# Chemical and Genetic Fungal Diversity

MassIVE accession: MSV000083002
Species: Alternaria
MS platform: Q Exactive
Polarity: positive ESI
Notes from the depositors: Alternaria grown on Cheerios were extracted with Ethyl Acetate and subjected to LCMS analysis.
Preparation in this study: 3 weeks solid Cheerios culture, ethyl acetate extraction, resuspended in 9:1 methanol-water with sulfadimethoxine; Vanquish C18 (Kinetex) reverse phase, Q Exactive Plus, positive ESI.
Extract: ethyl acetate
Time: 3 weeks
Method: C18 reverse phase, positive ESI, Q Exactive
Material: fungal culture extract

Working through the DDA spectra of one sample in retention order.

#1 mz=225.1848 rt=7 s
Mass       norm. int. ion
55.0546    33.3       C4H7+
57.0702    31.7       C4H9+
67.0544    39.7       C5H7+
69.0700    62.3       C5H9+
71.0857    26.0       C5H11+
81.0699    72.9       C6H9+
83.0856    56.7       C6H11+
93.0699    37.0       C7H9+
95.0856    100.0      C7H11+
97.1013    56.9       C7H13+
107.0857   28.8       C8H11+
109.1013   66.7       C8H13+
119.0856   31.4       C9H11+
123.1169   35.4       C9H15+
133.1012   44.4
135.0442   32.8
137.0965   24.8       C9H13O+ loss of C5H12O
147.1170   35.4       C11H15+ loss of C3H10O2
165.1639   24.7       C12H21+ loss of C2H4O2
189.1639   90.2       C14H21+ loss of 2 H2O
207.1015   25.4
207.1746   57.0       C14H23O+ loss of H2O
Annotation: Ion formula C14H25O2+; adduct and structure open.

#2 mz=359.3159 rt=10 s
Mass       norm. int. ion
55.0546    11.3       C4H7+
57.0702    100.0      C4H9+
67.0545    22.4       C5H7+
69.0701    29.0       C5H9+
71.0857    74.2       C5H11+
81.0700    49.2       C6H9+
83.0856    41.0       C6H11+
85.1012    52.8       C6H13+
95.0856    72.2       C7H11+
97.1013    29.8       C7H13+
107.0857   11.3       C8H11+
109.1013   43.8       C8H13+
111.1171   17.0       C8H15+
121.1013   5.4        C9H13+
123.1167   15.6       C9H15+
135.1172   5.1        C10H15+
177.0888   34.3
207.0986   4.6
267.2689   11.0
285.2789   11.7
341.3047   52.3       C21H41O3+ loss of H2O
342.3067   5.7
Annotation: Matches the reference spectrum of MG 18:0: C21H42O4, ion [M+H]+. Class: monoacylglycerol.

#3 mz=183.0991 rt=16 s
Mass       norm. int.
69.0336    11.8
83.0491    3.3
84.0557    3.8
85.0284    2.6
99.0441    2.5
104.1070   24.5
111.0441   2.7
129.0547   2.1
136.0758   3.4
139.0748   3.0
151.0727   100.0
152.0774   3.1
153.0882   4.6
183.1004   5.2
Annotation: Ion formula C6H11N6O+; adduct and structure open. May be an in-source fragment.

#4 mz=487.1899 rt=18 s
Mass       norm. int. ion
95.0342    3.2        C2H7O4+
102.0914   2.5        C5H12NO+
112.0504   1.7
127.0239   1.4        C2H7O6+
184.1694   2.1        C11H22NO+
185.1731   1.6
220.0580   15.7       C9H11NNaO4+
225.1210   7.7        C9H18N2NaO3+
277.0795   2.0        C11H14N2NaO5+
292.1029   4.0        C11H18NO8+
293.1104   7.4        C12H18N2NaO5+
303.0324   1.3        C9H12NaO10+
304.0342   1.3
305.0310   8.1
310.1134   2.1        C11H20NO9+
325.1369   6.3        C13H22N2NaO6+
334.9821   4.6
387.1737   24.8       C15H28N2NaO8+
388.1774   2.6
469.1795   6.1        C19H30N2NaO10+ loss of H2O
472.1658   3.0        C18H29N2NaO11+•
487.1897   100.0      C19H32N2NaO11+ (precursor)
Annotation: C19H32N2NaO11+; most likely C19H32N2O11 as [M+Na]+. No structure assigned.

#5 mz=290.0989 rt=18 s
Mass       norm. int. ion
70.0652    9.0        C4H8N+
88.0393    7.5        C3H6NO2+
114.0550   7.4        C5H8NO2+
118.0863   7.9        C5H12NO2+
141.0659   18.1       C6H9N2O2+
142.0499   34.6       C6H8NO3+
143.0445   3.9
184.0740   5.0
185.0552   3.9
186.0876   4.6        C7H12N3O3+
192.0468   4.4
201.0520   8.7
212.0664   5.1        C8H10N3O4+ loss of C2H6O3
226.0824   5.5        C9H12N3O4+ loss of CH2O2 + H2O
228.0981   4.1        C9H14N3O4+ loss of CH2O3
230.0771   8.3        C8H12N3O5+ loss of C2H4O2
244.0930   14.8       C9H14N3O5+ loss of CH2O2
254.0770   3.8
272.0878   100.0      C10H14N3O6+ loss of H2O
272.1133   4.7
273.0706   39.3
290.0977   29.2       C10H16N3O7+ (precursor)
Annotation: Ion formula C10H16N3O7+; adduct and structure open.

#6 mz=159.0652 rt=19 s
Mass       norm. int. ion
61.0399    10.2
67.0544    3.5
69.0336    100.0      C4H5O+ loss of C3H6O3
70.0652    7.2
71.0492    4.4        C4H7O+ loss of C3H4O3
72.0808    2.9
73.0397    3.5
81.0335    6.2        C5H5O+ loss of C2H6O3
83.0491    5.2        C5H7O+ loss of C2H4O3
99.0190    5.7
99.0441    62.6       C5H7O2+ loss of C2H4O2
111.0441   15.7       C6H7O2+ loss of CH4O2
113.0597   6.3        C6H9O2+ loss of CH2O2
113.0710   5.7
113.9637   5.3
114.0373   2.7
114.0550   2.8
116.0454   4.6
123.0441   3.0
131.9743   3.0
141.0548   3.7
159.0653   24.8       C7H11O4+ (precursor)
Annotation: Ion formula C7H11O4+; adduct and structure open.

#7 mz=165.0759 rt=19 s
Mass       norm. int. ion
55.0182    9.8        C3H3O+
56.0498    8.3
57.0338    21.8       C3H5O+
61.0287    16.7       C2H5O2+
65.0057    9.6
69.0336    100.0      C4H5O+ loss of C2H8O4
71.0492    9.7        C4H7O+ loss of C2H6O4
74.0237    41.7
75.0264    10.0
81.0335    10.8       C5H5O+ loss of CH8O4
83.0491    30.8       C5H7O+ loss of CH6O4
85.0284    37.8       C4H5O2+ loss of C2H8O3
99.0441    25.6       C5H7O2+ loss of CH6O3
101.0234   8.1        C4H5O3+ loss of C2H8O2
103.0389   8.9        C4H7O3+ loss of C2H6O2
111.0441   24.7       C6H7O2+ loss of 3 H2O
119.0491   7.6
123.0442   21.0
129.0546   20.8       C6H9O3+ loss of 2 H2O
147.0446   9.1
147.0651   22.1       C6H11O4+ loss of H2O
165.0763   25.1       C6H13O5+ (precursor)
Annotation: Ion formula C6H13O5+; adduct and structure open.
Structure candidates, most likely first: Mannitol, OCC(O)C(O)C(O)C(O)CO as [M+H-H2O]+ (0.09) | 1,5-anhydro-glucitol, OCC1OCC(O)C(O)C1O as [M+H]+ (0.09) | 2-[(1R)-1,2-dihydroxyethyl]oxolane-3,4-diol, OCC(O)C1OCC(O)C1O as [M+H]+ (0.07) | 3,4,5-trihydroxy-2-(hydroxymethyl)pentanal, O=CC(CO)C(O)C(O)CO as [M+H]+ (0.05) | none of these (0.70)

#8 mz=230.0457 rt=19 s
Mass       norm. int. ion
67.0544    8.4        C5H7+
69.0336    11.1       C4H5O+
70.0652    69.4       C4H8N+
83.0492    7.6        C5H7O+
85.0284    7.1        C4H5O2+
104.1070   6.4
109.1012   9.9
111.0441   23.4       C6H7O2+
114.0662   49.6
116.0707   46.1       C5H10NO2+
130.0862   7.9        C6H12NO2+ loss of CHNaO2S
139.0241   13.3
142.0864   12.5       C7H12NO2+ loss of HNaO2S
166.0475   100.0      C6H9NNaO3+ loss of CH4OS
166.0974   18.3
171.0763   8.5
184.0634   18.0
184.1089   9.8
196.0606   18.3
198.1125   7.8
212.1058   8.2
230.0461   76.5       C7H13NNaO4S+ (precursor)
Annotation: C7H13NNaO4S+; most likely C7H13NO4S as [M+Na]+. No structure assigned. Class: Carboxylic acids and derivatives.
Structure candidates for C7H13NO4S [M+Na]+, most likely first: N-Acetylmethionine sulfoxide, CC(=O)NC(CCS(C)=O)C(=O)O (0.29) | none of these (0.71)

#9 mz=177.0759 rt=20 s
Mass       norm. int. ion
53.0390    4.5        C4H5+
55.0182    9.2        C3H3O+
57.0338    65.9       C3H5O+
59.0494    2.8
60.0446    2.6
61.0287    9.1        C2H5O2+
69.0336    100.0      C4H5O+
71.0128    10.6       C3H3O2+
71.0492    27.5       C4H7O+
73.0285    9.2        C3H5O2+
74.0601    4.3
81.0335    12.7       C5H5O+ loss of C2H8O4
87.0440    3.3
99.0441    77.7       C5H7O2+ loss of C2H6O3
100.0473   2.5
101.0233   3.4
116.0706   3.0
117.0546   21.3       C5H9O3+ loss of C2H4O2
135.0652   9.6        C5H11O4+ loss of C2H2O
149.0125   3.6
159.0652   26.6       C7H11O4+ loss of H2O
177.0757   3.8        C7H13O5+ (precursor)
Annotation: Ion formula C7H13O5+; adduct and structure open.

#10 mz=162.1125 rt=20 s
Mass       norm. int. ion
60.0810    14.2       C3H10N+
70.0652    8.5        C4H8N+ loss of C3H8O3
72.0444    1.5        C3H6NO+ loss of C4H10O2
74.0601    2.3        C3H8NO+ loss of C4H8O2
84.0444    3.1        C4H6NO+ loss of C3H10O2
84.9597    1.3
85.0284    4.0        C4H5O2+ loss of C3H11NO
90.0550    2.6        C3H8NO2+ loss of C4H8O
98.0600    1.4        C5H8NO+ loss of C2H8O2
102.0550   7.7        C4H8NO2+ loss of C3H8O
102.0914   4.5        C5H12NO+ loss of C2H4O2
103.0390   18.0       C4H7O3+ loss of C3H9N
105.0699   1.3
112.0870   1.8
116.0706   3.5        C5H10NO2+ loss of C2H6O
117.0694   1.2
120.0656   2.6        C4H10NO3+ loss of C3H6
120.0804   1.1
126.0549   2.5
130.0500   1.4
144.0655   14.5
162.1124   100.0      C7H16NO3+ (precursor)
Annotation: Ion formula C7H16NO3+; adduct and structure open.

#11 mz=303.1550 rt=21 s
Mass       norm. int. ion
71.0492    13.5       C4H7O+
72.0809    3.5        C4H10N+
98.0601    46.9       C5H8NO+
99.0441    24.1       C5H7O2+
113.0597   27.4       C6H9O2+
116.0706   30.8       C5H10NO2+
133.0610   2.6        C4H9N2O3+
138.0550   4.3        C7H8NO2+
140.0704   3.1        C7H10NO2+
142.0864   3.4        C7H12NO2+
143.1181   4.2        C7H15N2O+
176.0705   7.3        C10H10NO2+
188.0918   13.0       C8H14NO4+
190.0860   2.7        C11H12NO2+
218.0811   10.8       C12H12NO3+ loss of CH11NO3
235.1077   16.3       C12H15N2O3+ loss of CH8O3
236.0915   2.5        C12H14NO4+ loss of CH9NO2
238.1076   5.8        C12H16NO4+ loss of CH7NO2
250.1074   12.4       C13H16NO4+ loss of 2 H2O + NH3
258.1327   2.9        C12H20NO5+ loss of CH3NO
285.1447   5.4        C13H21N2O5+ loss of H2O
303.1553   100.0      C13H23N2O6+ (precursor)
Annotation: Ion formula C13H23N2O6+; adduct and structure open. Class: Carboxylic acids and derivatives.

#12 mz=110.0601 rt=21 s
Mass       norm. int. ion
53.0389    2.0        C4H5+ loss of C2H3NO
55.0182    1.2        C3H3O+ loss of C3H5N
55.0546    3.9        C4H7+ loss of C2HNO
65.0388    1.7        C5H5+ loss of CH3NO
67.0544    12.7       C5H7+ loss of HNCO
68.0496    1.0        C4H6N+ loss of C2H2O
68.0577    1.0
77.9988    1.3
79.0543    1.0
81.0336    1.7        C5H5O+ loss of CH3N
81.0699    3.8
82.0525    1.3
82.0652    2.8        C5H8N+ loss of CO
83.0492    3.8        C5H7O+ loss of HCN
83.0604    6.2
87.0041    11.2
88.0042    1.2
92.0495    3.7        C6H6N+ loss of H2O
93.0699    1.3
94.0526    0.9
96.0093    1.2
110.0601   100.0      C6H8NO+ (precursor)
Annotation: Ion formula C6H8NO+; adduct and structure open.

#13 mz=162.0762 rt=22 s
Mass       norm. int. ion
60.0811    14.6       C3H10N+
70.0652    48.1       C4H8N+ loss of C2H4O4
72.0445    12.4       C3H6NO+ loss of C3H6O3
74.0601    14.6       C3H8NO+ loss of C3H4O3
84.0445    5.0        C4H6NO+ loss of C2H6O3
84.9598    8.5
85.0284    5.2        C4H5O2+ loss of C2H7NO2
90.0550    18.6       C3H8NO2+ loss of C3H4O2
102.0550   56.9       C4H8NO2+ loss of C2H4O2
103.0391   16.8       C4H7O3+ loss of C2H5NO
105.0699   6.0
107.0855   5.1
112.0870   11.1
116.0706   11.0       C5H10NO2+ loss of CH2O2
117.0695   6.0
120.0656   12.6       C4H10NO3+ loss of C2H2O
120.0805   5.6
126.0551   17.3       C6H8NO2+ loss of 2 H2O
135.0805   4.8
144.0656   100.0      C6H10NO3+ loss of H2O
145.0667   5.8
162.0763   7.2        C6H12NO4+ (precursor)
Annotation: C6H12NO4+; most likely C6H11NO4 as [M+H]+. No structure assigned.

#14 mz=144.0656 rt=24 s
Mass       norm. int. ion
55.0546    10.4       C4H7+ loss of C2H3NO3
56.0498    10.5       C3H6N+ loss of C3H4O3
62.0603    12.5       C2H8NO+ loss of C4H2O2
70.0652    27.4       C4H8N+ loss of C2H2O3
71.0492    23.1       C4H7O+ loss of C2H3NO2
72.0444    14.7       C3H6NO+ loss of C3H4O2
81.0335    12.0       C5H5O+ loss of CH5NO2
84.0444    19.6       C4H6NO+ loss of C2H4O2
84.0808    16.4
84.9597    12.7
85.0284    28.0       C4H5O2+ loss of C2H5NO
86.0601    41.3       C4H8NO+ loss of C2H2O2
90.0549    8.6        C3H8NO2+ loss of C3H2O
97.0648    9.4
98.0601    100.0      C5H8NO+ loss of CH2O2
98.0965    10.9
99.0441    71.3       C5H7O2+ loss of CH3NO
102.0550   49.9       C4H8NO2+ loss of C2H2O
122.0192   32.6
126.0550   26.7       C6H8NO2+ loss of H2O
127.0389   22.4       C6H7O3+ loss of NH3
144.0655   67.1       C6H10NO3+ (precursor)
Annotation: Ion formula C6H10NO3+; adduct and structure open. May be an in-source fragment.

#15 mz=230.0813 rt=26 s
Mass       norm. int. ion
67.0543    2.1        C5H7+
69.0336    2.1        C4H5O+
70.0652    1.7
74.0600    1.1
83.0492    4.2        C5H7O+
84.0444    1.3        C4H6NO+
84.0808    1.2
86.0601    1.4
86.0965    1.0
93.0335    1.0        C6H5O+
98.0601    1.2        C5H8NO+
109.1013   2.6
111.0441   17.8       C6H7O2+
130.0865   1.7
142.0864   2.7
151.0729   2.1
166.0477   1.6
170.0812   1.5
180.0771   1.6
198.0876   3.1
212.0715   5.0        C13H10NO2+ loss of H2O
230.0813   100.0      C13H12NO3+ (precursor)
Annotation: Ion formula C13H12NO3+; adduct and structure open.

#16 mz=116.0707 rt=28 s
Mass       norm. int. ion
56.0498    44.8       C3H6N+ loss of C2H4O2
57.0338    29.4       C3H5O+ loss of C2H5NO
57.0702    10.3       C4H9+ loss of CHNO2
61.0287    5.2        C2H5O2+ loss of C3H5N
69.0336    3.5
69.0700    5.0
70.0652    15.5       C4H8N+ loss of CH2O2
71.0492    27.2       C4H7O+ loss of CH3NO
74.0601    7.5        C3H8NO+ loss of C2H2O
84.0444    100.0      C4H6NO+ loss of CH4O
85.0477    2.6
87.0440    2.3
88.0757    2.2
98.0601    3.0
98.0965    3.0
99.0441    14.9       C5H7O2+ loss of NH3
116.0707   23.8       C5H10NO2+ (precursor)
Annotation: Ion formula C5H10NO2+; adduct and structure open.

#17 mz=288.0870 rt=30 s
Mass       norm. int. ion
69.0336    1.2        C4H5O+
72.0808    3.2
86.0965    1.6
113.0598   13.6       C6H9O2+
139.0727   1.6
142.0866   1.1
151.0726   1.3
165.0548   3.5        C9H9O3+
167.0728   1.3
168.0808   1.3        C12H10N+
171.1489   1.7
212.0708   2.9        C13H10NO2+ loss of C2H4O3
213.0778   1.6
214.0865   6.6        C13H12NO2+ loss of C2H2O3
228.0655   23.2       C13H10NO3+ loss of C2H4O2
229.0731   17.3       C13H11NO3+•
230.0771   1.2
238.0507   1.1        C14H8NO3+ loss of CH6O2
244.0968   6.3        C14H14NO3+ loss of CO2
246.0570   1.1
271.0602   1.8        C15H11O5+ loss of NH3
288.0868   100.0      C15H14NO5+ (precursor)
Annotation: C15H14NO5+; most likely C15H13NO5 as [M+H]+. No structure assigned.

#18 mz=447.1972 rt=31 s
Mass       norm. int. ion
55.0181    2.3
70.0652    2.2
71.0493    2.3
85.0285    3.5
98.0601    100.0      C5H8NO+
99.0441    5.5        C5H7O2+
99.0633    3.1
116.0707   8.7        C5H10NO2+
138.0550   7.5        C7H8NO2+
152.0706   3.2
176.0707   15.9       C10H10NO2+
218.0812   12.8       C12H12NO3+
235.1077   41.7       C12H15N2O3+
236.1113   2.9
250.1074   12.2       C13H16NO4+
252.1231   2.2
429.1863   3.1
Annotation: C19H31N2O10+; most likely C19H30N2O10 as [M+H]+. No structure assigned.

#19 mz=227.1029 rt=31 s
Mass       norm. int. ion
70.0652    83.5       C4H8N+
81.0700    7.8        C6H9+
84.0444    42.8       C4H6NO+
95.0855    7.5        C7H11+
116.0706   63.5       C5H10NO2+
126.0550   7.2        C6H8NO2+
139.0393   7.2        C7H7O3+ loss of C3H8N2O
139.0754   8.8        C8H11O2+ loss of C2H4N2O2
149.0960   7.4
151.0727   46.0
163.1115   9.3
163.9403   10.1
165.0885   15.6
167.0702   48.2       C9H11O3+ loss of CH4N2O
167.1066   15.3
168.0642   8.5
181.0972   55.2       C9H13N2O2+ loss of CH2O2
181.9509   10.4
183.0656   9.2        C9H11O4+ loss of CH4N2
209.0922   100.0      C10H13N2O3+ loss of H2O
209.1169   36.5
227.1029   30.7       C10H15N2O4+ (precursor)
Annotation: C10H15N2O4+; most likely C10H14N2O4 as [M+H]+. No structure assigned. Class: Carboxylic acids and derivatives.
Structure candidates for C10H14N2O4 [M+H]+, most likely first: PyroGlu-Pro, O=C1CCC(C(=O)N2CCCC2C(=O)O)N1 (0.10) | Cyclo(Pro-Glu), O=C(O)CCC1NC(=O)C2CCCN2C1=O (0.04) | none of these (0.86)

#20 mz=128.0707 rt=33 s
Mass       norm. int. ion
55.0546    18.0       C4H7+ loss of C2H3NO2
67.0544    7.1        C5H7+ loss of CH3NO2
69.0337    8.7        C4H5O+ loss of C2H5NO
69.0700    8.6        C5H9+ loss of CHNO2
71.0492    7.0        C4H7O+ loss of C2H3NO
81.0336    15.1       C5H5O+ loss of CH5NO
81.0700    24.1
82.0652    50.6       C5H8N+ loss of CH2O2
83.0491    21.1       C5H7O+ loss of CH3NO
83.0855    13.5
84.0444    24.9       C4H6NO+ loss of C2H4O
85.0510    22.8
85.0648    7.9        C5H9O+ loss of HNCO
86.0601    20.9       C4H8NO+ loss of C2H2O
86.0965    8.0
100.0758   23.5       C5H10NO+ loss of CO
109.0285   17.1
109.0649   12.5
110.0237   10.7
110.0602   19.3       C6H8NO+ loss of H2O
111.0442   15.6       C6H7O2+ loss of NH3
128.0700   100.0      C6H10NO2+ (precursor)
Annotation: Ion formula C6H10NO2+; adduct and structure open.

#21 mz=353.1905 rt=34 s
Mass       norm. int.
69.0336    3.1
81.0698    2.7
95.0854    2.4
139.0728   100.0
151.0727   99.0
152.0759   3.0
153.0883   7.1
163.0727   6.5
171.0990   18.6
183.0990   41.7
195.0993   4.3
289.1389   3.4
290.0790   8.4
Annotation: Unassigned.

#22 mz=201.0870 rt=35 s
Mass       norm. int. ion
79.0543    18.1       C6H7+
81.0335    7.6        C5H5O+
86.0601    6.3        C4H8NO+
93.0699    13.1       C7H9+
95.0856    5.6        C7H11+
119.0856   11.7
121.1012   12.0
123.0440   7.4        C7H7O2+ loss of CH6N2O2
127.0867   7.9        C6H11N2O+ loss of C2H2O3
137.0962   10.7
139.0730   23.7
139.0866   23.2       C7H11N2O+ loss of CH2O3
140.0705   20.4       C7H10NO2+ loss of CH3NO2
147.0805   9.3
151.0728   5.7
155.0816   100.0      C7H11N2O2+ loss of CH2O2
157.0575   6.6
157.0971   6.8        C7H13N2O2+ loss of CO2
165.0911   28.3
183.0766   73.6       C8H11N2O3+ loss of H2O
183.1015   18.6
201.0883   5.5        C8H13N2O4+ (precursor)
Annotation: C8H13N2O4+; most likely C8H12N2O4 as [M+H]+. No structure assigned.

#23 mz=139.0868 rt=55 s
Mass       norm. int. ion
56.9651    4.0
67.0544    3.1        C5H7+ loss of C2H4N2O
70.0652    7.9        C4H8N+ loss of C3H3NO
79.0543    4.2        C6H7+ loss of CH4N2O
80.0495    6.4        C5H6N+ loss of C2H5NO
83.0491    8.1        C5H7O+ loss of C2H4N2
93.0335    2.4        C6H5O+ loss of CH6N2
93.0699    9.1
95.0492    3.6        C6H7O+ loss of CH4N2
95.0603    4.6        C5H7N2+ loss of C2H4O
96.0682    27.2
97.0649    8.9        C6H9O+ loss of CH2N2
111.0439   9.7
111.0552   5.6        C5H7N2O+ loss of C2H4
111.0804   3.4
116.9659   15.5
120.0445   6.2
121.0285   5.7
121.0649   2.7
121.0759   16.8       C7H9N2+ loss of H2O
122.0600   2.3        C7H8NO+ loss of NH3
139.0864   100.0      C7H11N2O+ (precursor)
Annotation: Ion formula C7H11N2O+; adduct and structure open.

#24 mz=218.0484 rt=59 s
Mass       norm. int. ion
70.0652    21.9       C4H8N+
87.0077    9.0        C3H3O3+
87.0264    36.0       C4H7S+
104.0343   23.1       C3H6NO3+
104.0529   51.7       C4H10NS+
116.0343   3.0
128.9509   4.8
132.0479   100.0      C5H10NOS+ loss of C3H2O3
137.0598   27.8       C8H9O2+ loss of H3NO2S
144.0655   3.9
146.9616   3.1
156.0655   48.9       C7H10NO3+ loss of CH2OS
158.0817   4.3        C7H12NO3+ loss of COS
172.0428   9.4        C7H10NO2S+ loss of CH2O2
176.9720   18.3
183.0654   10.0
190.0534   43.0       C7H12NO3S+ loss of CO
191.0706   5.8
194.9443   3.7
194.9828   9.6
200.0378   32.2       C8H10NO3S+ loss of H2O
218.0484   26.0       C8H12NO4S+ (precursor)
Annotation: Best ion formula, uncertain: C8H12NO4S+.

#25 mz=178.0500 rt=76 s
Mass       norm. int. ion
56.9651    3.0
58.0654    3.4
69.0335    1.2
91.0542    2.5        C7H7+ loss of C2HNO3
95.0491    1.9        C6H7O+ loss of C3HNO2
105.0699   2.1
108.0444   5.2        C6H6NO+ loss of C3H2O2
110.0600   2.7
113.0308   1.2
119.0491   8.5        C8H7O+ loss of CHNO2
132.0444   9.5        C8H6NO+ loss of CH2O2
133.0648   3.2
135.0441   1.2
136.0393   30.9       C7H6NO2+ loss of C2H2O
137.0433   1.4
147.0258   3.9
149.0596   1.2
150.0912   2.5
160.0392   18.2       C9H6NO2+ loss of H2O
160.0750   2.0
161.0596   4.7
178.0498   100.0      C9H8NO3+ (precursor)
Annotation: Ion formula C9H8NO3+; adduct and structure open.
